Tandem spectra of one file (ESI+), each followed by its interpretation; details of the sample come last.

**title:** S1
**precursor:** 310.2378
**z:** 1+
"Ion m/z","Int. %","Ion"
"83.086","2",""
"85.029","3",""
"98.984","6",""
"100.112","4",""
"115.039","11","C5H7O3+"
"116.042","4",""
"126.091","38","C7H12NO+"
"127.075","25","C7H11O2+"
"144.102","9","C7H14NO2+"
"165.055","2",""
"166.058","2",""
"176.115","3",""
"184.170","6","C11H22NO+"
"194.126","3",""
"208.170","38","C13H22NO+"
"211.133","100","C12H19O3+"
"221.117","6",""
"222.121","14",""
"226.180","68","C13H24NO2+"
"254.147","6",""
"310.238","38","C18H32NO3+ precursor"
ID: C18H32NO3+; most likely C18H31NO3 as [M+H]+. No structure assigned. (p = 0.94). Observed at 619 s.

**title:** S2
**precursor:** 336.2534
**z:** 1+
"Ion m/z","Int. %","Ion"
"83.085","4",""
"95.085","2",""
"100.111","17",""
"125.023","5","C6H5O3+"
"153.091","3",""
"167.143","4","C11H19O+"
"180.102","14","C10H14NO2+"
"181.086","25","C10H13O3+"
"185.154","2",""
"198.113","9","C10H16NO3+"
"209.154","3",""
"224.128","7","C12H18NO3+"
"237.149","3",""
"280.191","100","C16H26NO3+"
"301.216","3",""
"336.255","49","C20H34NO3+ precursor"
ID: Composition C20H34NO3+; not identified further. (p = 1.00). Observed at 620 s.

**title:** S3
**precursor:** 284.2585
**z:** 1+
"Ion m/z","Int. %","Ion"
"81.070","90","C6H9+"
"83.086","49","C6H11+"
"91.054","7","C7H7+"
"93.070","18","C7H9+"
"95.086","69","C7H11+"
"97.101","45","C7H13+"
"105.070","7","C8H9+"
"107.086","11","C8H11+"
"109.101","56","C8H13+"
"111.080","10","C7H11O+"
"111.117","23","C8H15+"
"119.086","14","C9H11+"
"121.101","18","C9H13+"
"123.117","52","C9H15+"
"125.132","11","C9H17+"
"133.101","23","C10H13+"
"135.117","16","C10H15+"
"137.096","9","C9H13O+"
"137.133","14","C10H17+"
"141.127","100","C9H17O+"
"147.117","19","C11H15+"
"149.133","16","C11H17+"
"151.112","11","C10H15O+"
"151.148","10","C11H19+"
"158.117","7","C8H16NO2+"
"161.133","17",""
"165.128","11",""
"165.164","12","C12H21+"
"175.148","14",""
"179.143","8",""
"221.227","17","C16H29+"
"231.211","60","C17H27+"
"239.237","17","C16H31O+"
"249.222","47","C17H29O+"
"267.232","33","C17H31O2+"
"284.259","37","C17H34NO2+ precursor"
ID: Composition C17H34NO2+; not identified further. (p = 1.00). Observed at 621 s.

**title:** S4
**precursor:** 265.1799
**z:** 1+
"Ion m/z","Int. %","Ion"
"81.070","2","C6H9+"
"85.065","2","C5H9O+"
"93.070","2","C7H9+"
"95.086","5","C7H11+"
"105.070","1","C8H9+"
"107.086","5","C8H11+"
"109.101","2","C8H13+"
"111.080","2","C7H11O+"
"119.086","4","C9H11+"
"121.101","4","C9H13+"
"123.080","2","C8H11O+"
"125.096","2","C8H13O+"
"131.086","1","C10H11+"
"133.101","3","C10H13+"
"135.117","2","C10H15+"
"137.132","2","C10H17+"
"141.091","2","C8H13O2+"
"145.101","2","C11H13+"
"147.117","5","C11H15+"
"149.096","4","C10H13O+"
"149.132","2","C11H17+"
"153.055","5","C8H9O3+"
"159.117","18","C12H15+"
"163.112","4","C11H15O+"
"173.133","9","C13H17+"
"187.148","1","C14H19+"
"189.164","8","C14H21+"
"191.107","4","C12H15O2+"
"205.159","3","C14H21O+"
"209.117","16","C12H17O3+"
"219.175","1","C15H23O+"
"229.195","17",""
"247.169","1","C16H23O2+"
"247.206","6",""
"250.156","3","C15H22O3+•"
"265.180","100","C16H25O3+ precursor"
ID: C16H25O3+; most likely C16H24O3 as [M+H]+. No structure assigned. (p = 0.95). Observed at 621 s.

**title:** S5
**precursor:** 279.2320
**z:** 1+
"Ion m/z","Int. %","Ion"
"79.054","25","C6H7+"
"81.070","100","C6H9+"
"82.073","19",""
"83.086","27","C6H11+"
"91.054","10","C7H7+"
"93.070","45","C7H9+"
"95.086","83","C7H11+"
"96.089","21",""
"97.065","13","C6H9O+"
"97.101","11","C7H13+"
"105.070","12","C8H9+"
"107.086","41","C8H11+"
"109.101","52","C8H13+"
"110.105","13",""
"119.086","15","C9H11+"
"121.101","46","C9H13+"
"122.105","11",""
"123.117","28","C9H15+"
"131.086","12","C10H11+"
"133.101","14","C10H13+"
"135.117","40","C10H15+"
"137.133","11","C10H17+"
"141.127","23","C9H17O+"
"145.101","12","C11H13+"
"147.117","11","C11H15+"
"149.133","19","C11H17+"
"153.128","34","C10H17O+"
"161.133","11","C12H17+"
"163.148","11","C12H19+"
"173.133","11",""
"219.057","31",""
"243.211","15","C18H27+"
"244.214","20",""
"261.221","28","C18H29O+"
"262.225","33",""
"279.232","50","C18H31O2+ precursor"
ID: Composition C18H31O2+; not identified further. Likely class: Fatty Acyls. (p = 1.00). Observed at 622 s.

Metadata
Source given for the study: environmental samples
MS platform: Q Exactive
Material: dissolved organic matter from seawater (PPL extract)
Extract: solid phase extraction (PPL), methanol
Method: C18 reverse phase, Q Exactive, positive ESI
Dataset: Lab ETNP 2017 and 2018
